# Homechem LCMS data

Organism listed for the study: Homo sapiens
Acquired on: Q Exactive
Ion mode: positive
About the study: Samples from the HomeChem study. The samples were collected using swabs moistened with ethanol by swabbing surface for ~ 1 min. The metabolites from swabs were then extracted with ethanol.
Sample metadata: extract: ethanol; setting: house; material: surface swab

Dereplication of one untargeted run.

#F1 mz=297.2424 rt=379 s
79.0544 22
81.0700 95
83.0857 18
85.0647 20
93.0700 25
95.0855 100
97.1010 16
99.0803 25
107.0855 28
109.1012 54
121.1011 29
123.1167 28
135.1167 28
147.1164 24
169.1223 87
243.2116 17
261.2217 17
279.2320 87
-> The ion is C18H33O3+. Confidence 1.00.
Peak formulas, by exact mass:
- 79.0544 C6H7+
- 81.0700 C6H9+
- 83.0857 C6H11+
- 85.0647 C5H9O+
- 93.0700 C7H9+
- 95.0855 C7H11+
- 97.1010 C7H13+
- 99.0803 C6H11O+
- 107.0855 C8H11+
- 109.1012 C8H13+
- 121.1011 C9H13+
- 123.1167 C9H15+
- 135.1167 C10H15+
- 147.1164 C11H15+
- 169.1223 C10H17O2+
- 243.2116 C18H27+ (loss of 3 H2O)
- 261.2217 C18H29O+ (loss of 2 H2O)
- 279.2320 C18H31O2+ (loss of H2O)

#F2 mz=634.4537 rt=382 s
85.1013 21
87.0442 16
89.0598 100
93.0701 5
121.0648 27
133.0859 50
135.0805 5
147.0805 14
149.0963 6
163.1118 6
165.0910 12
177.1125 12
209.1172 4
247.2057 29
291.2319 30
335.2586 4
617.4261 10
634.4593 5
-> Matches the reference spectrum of Nonoxynol-9. Formula C33H60O10, ion [M+NH4]+, structure CCCCCCCCCc1ccc(OCCOCCOCCOCCOCCOCCOCCOCCOCCO)cc1. Regioisomers cannot be ruled out by MS2. Class: Benzenoids / Phenol ethers.
Peak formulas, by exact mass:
- 85.1013 C6H13+ (*CCCCCC)
- 87.0442 C4H7O2+
- 89.0598 C4H9O2+ (*CCOCCO)
- 93.0701 C7H9+
- 121.0648 C8H9O+
- 133.0859 C6H13O3+ (*CCOCCOCCO)
- 135.0805 C9H11O+
- 147.0805 C10H11O+
- 149.0963 C10H13O+
- 163.1118 C11H15O+
- 165.0910 C10H13O2+
- 177.1125 C8H17O4+ (*CCOCCOCCOCCO)
- 209.1172 C12H17O3+
- 247.2057 C17H27O+ (*CCOc1ccc(CCCCCCCCC)cc1)
- 291.2319 C19H31O2+ (*CCOCCOc1ccc(CCCCCCCCC)cc1)
- 335.2586 C21H35O3+ (*CCOCCOCCOc1ccc(CCCCCCCCC)cc1)
- 617.4261 C33H61O10+ (loss of NH3)
- 634.4593 C33H64NO10+ precursor

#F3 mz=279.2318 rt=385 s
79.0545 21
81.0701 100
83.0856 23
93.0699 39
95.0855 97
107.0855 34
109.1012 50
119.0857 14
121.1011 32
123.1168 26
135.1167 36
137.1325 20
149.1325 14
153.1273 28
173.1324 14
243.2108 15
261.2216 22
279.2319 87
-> The ion is C18H31O2+. Likely class: Fatty Acyls. Confidence 1.00.
Peak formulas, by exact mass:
- 79.0545 C6H7+
- 81.0701 C6H9+
- 83.0856 C6H11+
- 93.0699 C7H9+
- 95.0855 C7H11+
- 107.0855 C8H11+
- 109.1012 C8H13+
- 119.0857 C9H11+
- 121.1011 C9H13+
- 123.1168 C9H15+
- 135.1167 C10H15+
- 137.1325 C10H17+
- 149.1325 C11H17+
- 153.1273 C10H17O+
- 243.2108 C18H27+ (loss of 2 H2O)
- 261.2216 C18H29O+ (loss of H2O)
- 279.2319 C18H31O2+ precursor

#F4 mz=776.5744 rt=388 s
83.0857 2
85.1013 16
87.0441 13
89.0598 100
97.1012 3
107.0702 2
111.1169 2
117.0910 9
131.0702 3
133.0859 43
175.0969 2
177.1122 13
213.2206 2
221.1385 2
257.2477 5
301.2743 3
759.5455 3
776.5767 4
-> C38H82NO14+; most likely C38H78O14 as [M+NH4]+. No structure assigned. Likely class: Organooxygen compounds. Confidence 0.91.
Peak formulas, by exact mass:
- 85.1013 C6H13+
- 87.0441 C4H7O2+
- 89.0598 C4H9O2+
- 117.0910 C6H13O2+
- 133.0859 C6H13O3+
- 177.1122 C8H17O4+
- 257.2477 C16H33O2+
- 776.5767 C38H82NO14+ precursor
Chance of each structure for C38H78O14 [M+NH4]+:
- 0.30 CCCCCCCCCCCCOCCOCCOCCOCCOCCOCCOCCOCCOCCOCCOCCOCCOCCO
- 0.70 something else

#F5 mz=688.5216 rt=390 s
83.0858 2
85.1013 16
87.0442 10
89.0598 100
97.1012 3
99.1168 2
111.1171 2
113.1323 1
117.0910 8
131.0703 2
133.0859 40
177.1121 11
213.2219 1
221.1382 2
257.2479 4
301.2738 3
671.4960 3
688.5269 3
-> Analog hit: Polidocanol | CCCCCCCCCCCCOCCOCCOCCOCCOCCOCCOCCOCCOCCO | [M+NH4]+ | delta +88.0524 | +C4H8O2. Likely C34H70O12, observed as [M+NH4]+. Treat the relationship as a lead only.
Peak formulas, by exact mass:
- 83.0858 C6H11+
- 85.1013 C6H13+
- 87.0442 C4H7O2+
- 89.0598 C4H9O2+
- 97.1012 C7H13+
- 99.1168 C7H15+
- 111.1171 C8H15+
- 113.1323 C8H17+
- 117.0910 C6H13O2+
- 131.0703 C6H11O3+
- 133.0859 C6H13O3+
- 177.1121 C8H17O4+
- 213.2219 C14H29O+
- 221.1382 C10H21O5+
- 257.2479 C16H33O2+
- 301.2738 C18H37O3+
- 671.4960 C34H71O12+ (loss of NH3)
- 688.5269 C34H74NO12+ precursor

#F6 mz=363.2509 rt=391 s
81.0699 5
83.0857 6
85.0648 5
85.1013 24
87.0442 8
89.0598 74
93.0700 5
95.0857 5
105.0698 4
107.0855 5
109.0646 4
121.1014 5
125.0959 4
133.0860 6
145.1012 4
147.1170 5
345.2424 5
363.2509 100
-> C22H35O4+; most likely C22H34O4 as [M+H]+. No structure assigned. Confidence 0.90.
Peak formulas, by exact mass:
- 81.0699 C6H9+
- 83.0857 C6H11+
- 85.0648 C5H9O+
- 85.1013 C6H13+
- 87.0442 C4H7O2+
- 93.0700 C7H9+
- 95.0857 C7H11+
- 105.0698 C8H9+
- 107.0855 C8H11+
- 109.0646 C7H9O+
- 121.1014 C9H13+
- 125.0959 C8H13O+
- 145.1012 C11H13+
- 147.1170 C11H15+
- 345.2424 C22H33O3+ (loss of H2O)
- 363.2509 C22H35O4+ precursor

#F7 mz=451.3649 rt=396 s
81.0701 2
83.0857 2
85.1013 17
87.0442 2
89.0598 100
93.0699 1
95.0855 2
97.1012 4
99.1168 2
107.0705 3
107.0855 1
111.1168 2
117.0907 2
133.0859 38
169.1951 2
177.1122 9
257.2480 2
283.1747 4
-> C24H51O7+; most likely C24H50O7 as [M+H]+. No structure assigned. Confidence 0.99.
Peak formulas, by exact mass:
- 85.1013 C6H13+
- 283.1747 C12H27O7+
Chance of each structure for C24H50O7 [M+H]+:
- 0.30 Hexaethylene glycol monododecyl ether, CCCCCCCCCCCCOCCOCCOCCOCCOCCOCCO
- 0.70 something else

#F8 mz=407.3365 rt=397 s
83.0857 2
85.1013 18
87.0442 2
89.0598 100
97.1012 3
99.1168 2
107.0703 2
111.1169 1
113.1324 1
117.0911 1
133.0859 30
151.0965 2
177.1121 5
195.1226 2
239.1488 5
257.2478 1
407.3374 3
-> Neutral formula C22H46O6 ([M+H]+); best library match Laureth-5, SMILES CCCCCCCCCCCCOCCOCCOCCOCCOCCO. Chain, branch and double-bond positions are not determined. Belongs to Organic oxygen compounds / Organooxygen compounds.
Peak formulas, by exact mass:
- 83.0857 C6H11+
- 85.1013 C6H13+
- 87.0442 C4H7O2+
- 97.1012 C7H13+
- 99.1168 C7H15+
- 111.1169 C8H15+
- 113.1324 C8H17+
- 117.0911 C6H13O2+
- 151.0965 C6H15O4+
- 195.1226 C8H19O5+
- 239.1488 C10H23O6+
- 407.3374 C22H47O6+ precursor

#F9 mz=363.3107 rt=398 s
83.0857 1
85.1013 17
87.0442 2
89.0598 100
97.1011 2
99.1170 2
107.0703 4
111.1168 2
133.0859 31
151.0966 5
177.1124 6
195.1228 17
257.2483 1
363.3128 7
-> The ion is C20H43O5+. Likely class: Organooxygen compounds. Confidence 1.00.
Peak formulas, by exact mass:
- 85.1013 C6H13+
- 107.0703 C4H11O3+
- 151.0966 C6H15O4+
- 195.1228 C8H19O5+
- 363.3128 C20H43O5+ precursor

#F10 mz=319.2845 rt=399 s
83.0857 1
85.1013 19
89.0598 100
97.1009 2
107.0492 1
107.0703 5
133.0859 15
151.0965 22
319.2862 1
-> Level 3: C18H38O4 | [M+H]+ | Triethylene Glycol Monododecyl Ether or isomer | CCCCCCCCCCCCOCCOCCOCCO The spectrum does not place double bonds or branches.
Peak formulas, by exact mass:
- 85.1013 C6H13+
- 97.1009 C7H13+
- 107.0703 C4H11O3+
- 151.0965 C6H15O4+
- 319.2862 C18H39O4+ precursor

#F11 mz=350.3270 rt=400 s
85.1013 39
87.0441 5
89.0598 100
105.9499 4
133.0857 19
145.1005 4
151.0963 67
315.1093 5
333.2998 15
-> C19H44NO4+; most likely C19H40O4 as [M+NH4]+. No structure assigned. Likely class: Organooxygen compounds. Confidence 0.93.
Peak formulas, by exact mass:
- 85.1013 C6H13+
- 87.0441 C4H7O2+
- 151.0963 C6H15O4+
- 333.2998 C19H41O4+ (loss of NH3)
Chance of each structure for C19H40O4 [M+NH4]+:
- 0.46 2-[2-(2-tridecoxyethoxy)ethoxy]ethanol, CCCCCCCCCCCCCOCCOCCOCCO
- 0.05 2-[2-[2-(11-methyldodecoxy)ethoxy]ethoxy]ethanol, CC(C)CCCCCCCCCCOCCOCCOCCO
- 0.03 CCCCCCCCCCCCOCCCOCCOCCO (in silico)
- 0.46 something else

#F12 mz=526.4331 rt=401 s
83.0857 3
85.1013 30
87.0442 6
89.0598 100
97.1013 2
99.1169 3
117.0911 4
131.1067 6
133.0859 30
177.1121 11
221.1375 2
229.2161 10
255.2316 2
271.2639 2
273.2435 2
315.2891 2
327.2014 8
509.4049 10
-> C27H60NO8+; most likely C27H56O8 as [M+NH4]+. No structure assigned. Confidence 0.94.
Peak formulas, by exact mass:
- 85.1013 C6H13+
- 87.0442 C4H7O2+
- 131.1067 C7H15O2+
- 229.2161 C14H29O2+
- 327.2014 C14H31O8+
- 509.4049 C27H57O8+ (loss of NH3)
Chance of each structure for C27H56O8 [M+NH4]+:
- 0.19 CCCCCCCCCCCCCOCCOCCOCCOCCOCCOCCOCCO
- 0.10 CCCCCCCCCCCC(C)OCCOCCOCCOCCOCCOCCOCCO (in silico)
- 0.71 something else

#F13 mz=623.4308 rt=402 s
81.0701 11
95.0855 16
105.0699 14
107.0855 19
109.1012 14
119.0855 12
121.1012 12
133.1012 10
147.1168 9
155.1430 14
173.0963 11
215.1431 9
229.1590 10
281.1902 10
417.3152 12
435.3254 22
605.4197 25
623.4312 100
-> The ion is C39H59O6+. Confidence 0.96.
Peak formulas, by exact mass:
- 81.0701 C6H9+
- 95.0855 C7H11+
- 105.0699 C8H9+
- 107.0855 C8H11+
- 109.1012 C8H13+
- 119.0855 C9H11+
- 121.1012 C9H13+
- 133.1012 C10H13+
- 147.1168 C11H15+
- 155.1430 C10H19O+
- 173.0963 C12H13O+
- 215.1431 C15H19O+
- 229.1590 C16H21O+
- 281.1902 C20H25O+
- 417.3152 C30H41O+
- 435.3254 C30H43O2+
- 605.4197 C39H57O5+ (loss of H2O)
- 623.4312 C39H59O6+ precursor

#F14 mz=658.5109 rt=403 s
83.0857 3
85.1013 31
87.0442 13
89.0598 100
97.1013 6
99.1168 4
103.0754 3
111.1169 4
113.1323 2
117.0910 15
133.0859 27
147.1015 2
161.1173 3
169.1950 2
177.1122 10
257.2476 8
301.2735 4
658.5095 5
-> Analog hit: Polidocanol | CCCCCCCCCCCCOCCOCCOCCOCCOCCOCCOCCOCCOCCO | [M+NH4]+ | delta +58.0419 | +C3H6O. Likely C33H68O11, observed as [M+NH4]+. The formula is firmer than the structure.
Peak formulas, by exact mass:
- 83.0857 C6H11+
- 85.1013 C6H13+
- 87.0442 C4H7O2+
- 89.0598 C4H9O2+
- 97.1013 C7H13+
- 99.1168 C7H15+
- 103.0754 C5H11O2+
- 111.1169 C8H15+
- 113.1323 C8H17+
- 117.0910 C6H13O2+
- 133.0859 C6H13O3+
- 147.1015 C7H15O3+
- 161.1173 C8H17O3+
- 169.1950 C12H25+
- 177.1122 C8H17O4+
- 257.2476 C16H33O2+
- 301.2735 C18H37O3+
- 658.5095 C33H72NO11+ precursor

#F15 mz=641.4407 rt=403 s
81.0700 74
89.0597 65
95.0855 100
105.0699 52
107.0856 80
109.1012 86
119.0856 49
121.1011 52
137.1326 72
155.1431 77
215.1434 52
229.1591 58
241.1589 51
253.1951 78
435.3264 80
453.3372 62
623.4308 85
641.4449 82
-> The ion is C39H61O7+. Confidence 0.95.
Peak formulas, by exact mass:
- 81.0700 C6H9+
- 95.0855 C7H11+
- 105.0699 C8H9+
- 107.0856 C8H11+
- 109.1012 C8H13+
- 119.0856 C9H11+
- 121.1011 C9H13+
- 137.1326 C10H17+
- 155.1431 C10H19O+
- 215.1434 C15H19O+
- 229.1591 C16H21O+
- 241.1589 C17H21O+
- 253.1951 C19H25+
- 435.3264 C30H43O2+
- 453.3372 C30H45O3+
- 623.4308 C39H59O6+ (loss of H2O)
- 641.4449 C39H61O7+ precursor

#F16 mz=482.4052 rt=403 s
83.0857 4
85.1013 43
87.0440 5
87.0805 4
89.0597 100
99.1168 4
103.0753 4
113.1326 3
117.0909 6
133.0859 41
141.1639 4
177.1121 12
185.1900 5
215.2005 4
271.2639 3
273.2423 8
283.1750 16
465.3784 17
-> C25H56NO7+; most likely C25H52O7 as [M+NH4]+. No structure assigned. Confidence 0.97.
Peak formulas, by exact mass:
- 85.1013 C6H13+
- 87.0440 C4H7O2+
- 103.0753 C5H11O2+
- 117.0909 C6H13O2+
- 185.1900 C12H25O+
- 215.2005 C13H27O2+
- 283.1750 C12H27O7+
- 465.3784 C25H53O7+ (loss of NH3)
Chance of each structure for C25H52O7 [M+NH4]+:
- 0.30 CCCCCCCCCCCCCOCCOCCOCCOCCOCCOCCO
- 0.09 CC(C)CCCCCCCCCCOCCOCCOCCOCCOCCOCCO
- 0.61 something else

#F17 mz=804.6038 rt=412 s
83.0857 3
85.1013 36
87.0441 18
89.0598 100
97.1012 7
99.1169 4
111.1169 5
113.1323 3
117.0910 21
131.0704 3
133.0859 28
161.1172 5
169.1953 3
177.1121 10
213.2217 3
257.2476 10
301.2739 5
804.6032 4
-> C40H86NO14+; most likely C40H82O14 as [M+NH4]+. No structure assigned. Likely class: Organooxygen compounds. Confidence 0.91.
Peak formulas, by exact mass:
- 85.1013 C6H13+
- 87.0441 C4H7O2+
- 89.0598 C4H9O2+
- 97.1012 C7H13+
- 99.1169 C7H15+
- 111.1169 C8H15+
- 117.0910 C6H13O2+
- 133.0859 C6H13O3+
- 161.1172 C8H17O3+
- 177.1121 C8H17O4+
- 257.2476 C16H33O2+
- 301.2739 C18H37O3+
- 804.6032 C40H86NO14+ precursor
Chance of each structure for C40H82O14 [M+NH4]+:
- 0.49 CCCCCCCCCCCCCCOCCOCCOCCOCCOCCOCCOCCOCCOCCOCCOCCOCCOCCO
- 0.51 something else

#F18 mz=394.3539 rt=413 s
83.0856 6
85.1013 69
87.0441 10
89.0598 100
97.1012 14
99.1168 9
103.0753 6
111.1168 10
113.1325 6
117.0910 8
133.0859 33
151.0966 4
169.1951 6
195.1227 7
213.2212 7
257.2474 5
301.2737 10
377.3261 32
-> C21H48NO5+; most likely C21H44O5 as [M+NH4]+. No structure assigned. Likely class: Organooxygen compounds. Confidence 0.98.
Peak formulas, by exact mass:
- 83.0856 C6H11+
- 85.1013 C6H13+
- 87.0441 C4H7O2+
- 97.1012 C7H13+
- 99.1168 C7H15+
- 103.0753 C5H11O2+
- 111.1168 C8H15+
- 113.1325 C8H17+
- 117.0910 C6H13O2+
- 169.1951 C12H25+
- 195.1227 C8H19O5+
- 213.2212 C14H29O+
- 301.2737 C18H37O3+ (loss of C3H11NO2)
- 377.3261 C21H45O5+ (loss of NH3)
Chance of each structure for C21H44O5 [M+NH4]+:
- 0.27 2-[2-[2-(2-tridecoxyethoxy)ethoxy]ethoxy]ethanol, CCCCCCCCCCCCCOCCOCCOCCOCCO
- 0.04 CCCCCCCCCCCCOCCCOCCOCCOCCO (in silico)
- 0.69 something else

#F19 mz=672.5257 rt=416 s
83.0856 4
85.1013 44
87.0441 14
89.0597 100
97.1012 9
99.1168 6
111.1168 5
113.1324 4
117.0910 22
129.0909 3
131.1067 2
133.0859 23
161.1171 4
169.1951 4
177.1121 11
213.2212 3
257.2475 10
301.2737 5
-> C34H74NO11+; most likely C34H70O11 as [M+NH4]+. No structure assigned. Likely class: Organooxygen compounds. Confidence 0.96.
Peak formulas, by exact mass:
- 83.0856 C6H11+
- 85.1013 C6H13+
- 87.0441 C4H7O2+
- 89.0597 C4H9O2+
- 97.1012 C7H13+
- 99.1168 C7H15+
- 111.1168 C8H15+
- 113.1324 C8H17+
- 117.0910 C6H13O2+
- 133.0859 C6H13O3+
- 161.1171 C8H17O3+
- 169.1951 C12H25+
- 177.1121 C8H17O4+
- 257.2475 C16H33O2+
- 301.2737 C18H37O3+

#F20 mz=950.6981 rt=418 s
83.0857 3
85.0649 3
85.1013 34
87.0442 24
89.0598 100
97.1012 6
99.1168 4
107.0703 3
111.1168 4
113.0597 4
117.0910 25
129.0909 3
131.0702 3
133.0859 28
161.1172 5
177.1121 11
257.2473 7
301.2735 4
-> C47H100NO17+; most likely C47H96O17 as [M+NH4]+. No structure assigned. Confidence 0.95.
Peak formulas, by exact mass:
- 85.1013 C6H13+
- 87.0442 C4H7O2+
- 89.0598 C4H9O2+
- 97.1012 C7H13+
- 117.0910 C6H13O2+
- 133.0859 C6H13O3+
- 161.1172 C8H17O3+
- 177.1121 C8H17O4+
- 257.2473 C16H33O2+
Chance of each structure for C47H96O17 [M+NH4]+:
- 0.29 CCCCCCCCCCCCCCCOCCOCCOCCOCCOCCOCCOCCOCCOCCOCCOCCOCCOCCOCCOCCOCCO
- 0.71 something else

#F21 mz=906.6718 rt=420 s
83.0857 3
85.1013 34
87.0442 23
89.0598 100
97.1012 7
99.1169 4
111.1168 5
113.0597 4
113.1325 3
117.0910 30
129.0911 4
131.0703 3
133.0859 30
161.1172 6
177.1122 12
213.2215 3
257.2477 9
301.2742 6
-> C45H96NO16+; most likely C45H92O16 as [M+NH4]+. No structure assigned. Confidence 0.91.
Peak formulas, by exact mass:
- 85.1013 C6H13+
- 87.0442 C4H7O2+
- 89.0598 C4H9O2+
- 97.1012 C7H13+
- 99.1169 C7H15+
- 111.1168 C8H15+
- 117.0910 C6H13O2+
- 133.0859 C6H13O3+
- 161.1172 C8H17O3+
- 177.1122 C8H17O4+
- 257.2477 C16H33O2+
- 301.2742 C18H37O3+
Chance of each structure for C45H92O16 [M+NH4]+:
- 0.22 CCCCCCCCCCCCCCCOCCOCCOCCOCCOCCOCCOCCOCCOCCOCCOCCOCCOCCOCCOCCO
- 0.78 something else

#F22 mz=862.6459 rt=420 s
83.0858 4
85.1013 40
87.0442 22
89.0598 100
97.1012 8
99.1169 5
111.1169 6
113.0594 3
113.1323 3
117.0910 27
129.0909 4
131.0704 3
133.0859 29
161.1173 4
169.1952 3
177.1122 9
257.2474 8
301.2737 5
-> C43H92NO15+; most likely C43H88O15 as [M+NH4]+. No structure assigned. Likely class: Organooxygen compounds. Confidence 0.94.
Peak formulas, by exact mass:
- 85.1013 C6H13+
- 87.0442 C4H7O2+
- 89.0598 C4H9O2+
- 97.1012 C7H13+
- 99.1169 C7H15+
- 111.1169 C8H15+
- 117.0910 C6H13O2+
- 133.0859 C6H13O3+
- 161.1173 C8H17O3+
- 177.1122 C8H17O4+
- 257.2474 C16H33O2+
- 301.2737 C18H37O3+
Chance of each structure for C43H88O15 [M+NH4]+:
- 0.30 CCCCCCCCCCCCCCCOCCOCCOCCOCCOCCOCCOCCOCCOCCOCCOCCOCCOCCOCCO
- 0.70 something else

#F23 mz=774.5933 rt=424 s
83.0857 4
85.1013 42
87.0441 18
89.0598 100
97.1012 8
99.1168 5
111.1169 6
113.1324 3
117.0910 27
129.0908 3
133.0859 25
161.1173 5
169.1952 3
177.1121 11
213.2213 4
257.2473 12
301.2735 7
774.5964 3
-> C39H84NO13+; most likely C39H80O13 as [M+NH4]+. No structure assigned. Likely class: Organooxygen compounds. Confidence 0.96.
Peak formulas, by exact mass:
- 83.0857 C6H11+
- 85.1013 C6H13+
- 87.0441 C4H7O2+
- 89.0598 C4H9O2+
- 97.1012 C7H13+
- 99.1168 C7H15+
- 111.1169 C8H15+
- 117.0910 C6H13O2+
- 133.0859 C6H13O3+
- 161.1173 C8H17O3+
- 177.1121 C8H17O4+
- 257.2473 C16H33O2+
- 301.2735 C18H37O3+
- 774.5964 C39H84NO13+ precursor
Chance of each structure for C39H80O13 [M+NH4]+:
- 0.49 CCCCCCCCCCCCCCCOCCOCCOCCOCCOCCOCCOCCOCCOCCOCCOCCOCCO
- 0.51 something else

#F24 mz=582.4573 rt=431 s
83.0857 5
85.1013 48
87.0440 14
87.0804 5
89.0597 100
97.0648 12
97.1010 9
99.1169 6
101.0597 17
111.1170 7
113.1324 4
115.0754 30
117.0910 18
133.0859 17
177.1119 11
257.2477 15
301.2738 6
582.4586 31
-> C30H64NO9+; most likely C30H60O9 as [M+NH4]+. No structure assigned. Confidence 0.94.
Peak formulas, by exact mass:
- 83.0857 C6H11+
- 85.1013 C6H13+
- 87.0440 C4H7O2+
- 87.0804 C5H11O+
- 89.0597 C4H9O2+
- 97.0648 C6H9O+
- 97.1010 C7H13+
- 99.1169 C7H15+
- 101.0597 C5H9O2+
- 111.1170 C8H15+
- 113.1324 C8H17+
- 115.0754 C6H11O2+
- 117.0910 C6H13O2+
- 133.0859 C6H13O3+
- 177.1119 C8H17O4+
- 257.2477 C16H33O2+
- 301.2738 C18H37O3+
- 582.4586 C30H64NO9+ precursor
Chance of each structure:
- 0.09 C=COCCOCCOCCOCCOCCOCCOCCOCCOCCCCCCCCCCCC as [M+NH4]+
- 0.08 CCCCCCCCCCCCOCCOCCOCCOCCOCCOCCOCCOCCOCCN as [M+H]+
- 0.03 CCCCCCCCCCCCOCCOCCOCCOCCOCCOCCOCC1COC(C)(C)O1 as [M+NH4]+ (in silico)
- 0.80 something else

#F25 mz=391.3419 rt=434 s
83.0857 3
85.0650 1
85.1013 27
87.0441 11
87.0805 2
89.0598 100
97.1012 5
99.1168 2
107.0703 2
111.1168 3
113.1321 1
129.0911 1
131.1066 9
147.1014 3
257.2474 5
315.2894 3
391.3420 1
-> C22H47O5+; most likely C22H46O5 as [M+H]+. No structure assigned. Likely class: Organooxygen compounds. Confidence 0.99.
Peak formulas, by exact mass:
- 85.1013 C6H13+
- 87.0441 C4H7O2+
- 97.1012 C7H13+
- 131.1066 C7H15O2+
- 257.2474 C16H33O2+
- 391.3420 C22H47O5+ precursor
Chance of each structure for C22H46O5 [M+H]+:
- 0.13 CCCCCCCCCCCCOCCOCCOCC(C)OCC(C)O (in silico)
- 0.11 CCCCCCCCCCCCOCC(C)OCC(C)OCCOCCO
- 0.76 something else

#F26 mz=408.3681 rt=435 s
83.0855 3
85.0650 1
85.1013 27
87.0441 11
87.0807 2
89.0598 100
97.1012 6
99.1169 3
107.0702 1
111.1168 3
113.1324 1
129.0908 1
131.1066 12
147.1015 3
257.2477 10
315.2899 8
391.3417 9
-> C22H50NO5+; most likely C22H46O5 as [M+NH4]+. No structure assigned. Likely class: Organooxygen compounds. Confidence 0.99.
Peak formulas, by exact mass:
- 85.1013 C6H13+
- 87.0441 C4H7O2+
- 97.1012 C7H13+
- 131.1066 C7H15O2+
- 315.2899 C19H39O3+ (loss of C3H11NO2)
- 391.3417 C22H47O5+ (loss of NH3)
Chance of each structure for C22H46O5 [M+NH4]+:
- 0.05 CCCCCCCCCCCCOCCOCCOCC(C)OCC(C)O (in silico)
- 0.05 2-[2-[2-(2-tetradecoxyethoxy)ethoxy]ethoxy]ethanol, CCCCCCCCCCCCCCOCCOCCOCCOCCO
- 0.90 something else

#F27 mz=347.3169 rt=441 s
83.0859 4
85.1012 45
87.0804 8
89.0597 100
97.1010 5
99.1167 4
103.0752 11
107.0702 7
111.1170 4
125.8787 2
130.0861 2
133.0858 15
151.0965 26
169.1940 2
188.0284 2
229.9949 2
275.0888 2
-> Level 3: related to the [M+H]+ ion of Triethylene Glycol Monododecyl Ether, CCCCCCCCCCCCOCCOCCOCCO, with +C2H4 (+28.0313 Da). So [M+H]+ of C20H42O4. Likely change: C2H4 more (chain two carbons longer, or two methyls). Treat the relationship as a lead only.
Peak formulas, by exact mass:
- 85.1012 C6H13+
- 97.1010 C7H13+
- 99.1167 C7H15+
- 107.0702 C4H11O3+
- 151.0965 C6H15O4+

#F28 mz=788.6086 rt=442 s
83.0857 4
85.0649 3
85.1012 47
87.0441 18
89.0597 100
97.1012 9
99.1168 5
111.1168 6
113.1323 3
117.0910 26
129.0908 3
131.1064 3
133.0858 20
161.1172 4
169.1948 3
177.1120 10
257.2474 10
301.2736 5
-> C40H86NO13+; most likely C40H82O13 as [M+NH4]+. No structure assigned. Likely class: Organooxygen compounds. Confidence 0.94.
Peak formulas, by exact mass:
- 83.0857 C6H11+
- 85.1012 C6H13+
- 87.0441 C4H7O2+
- 89.0597 C4H9O2+
- 97.1012 C7H13+
- 99.1168 C7H15+
- 111.1168 C8H15+
- 117.0910 C6H13O2+
- 133.0858 C6H13O3+
- 177.1120 C8H17O4+
- 257.2474 C16H33O2+
- 301.2736 C18H37O3+

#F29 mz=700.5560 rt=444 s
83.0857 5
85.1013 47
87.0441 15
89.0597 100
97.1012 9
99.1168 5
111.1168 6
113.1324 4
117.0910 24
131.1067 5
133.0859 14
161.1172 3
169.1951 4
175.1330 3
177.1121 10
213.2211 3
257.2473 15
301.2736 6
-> C36H78NO11+; most likely C36H74O11 as [M+NH4]+. No structure assigned. Likely class: Organooxygen compounds. Confidence 0.94.
Peak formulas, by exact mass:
- 83.0857 C6H11+
- 85.1013 C6H13+
- 87.0441 C4H7O2+
- 89.0597 C4H9O2+
- 97.1012 C7H13+
- 99.1168 C7H15+
- 111.1168 C8H15+
- 117.0910 C6H13O2+
- 131.1067 C7H15O2+
- 133.0859 C6H13O3+
- 177.1121 C8H17O4+
- 257.2473 C16H33O2+
- 301.2736 C18H37O3+
Chance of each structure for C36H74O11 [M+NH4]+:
- 0.50 CCCCCCCCCCCCCCCCOCCOCCOCCOCCOCCOCCOCCOCCOCCOCCO
- 0.50 something else
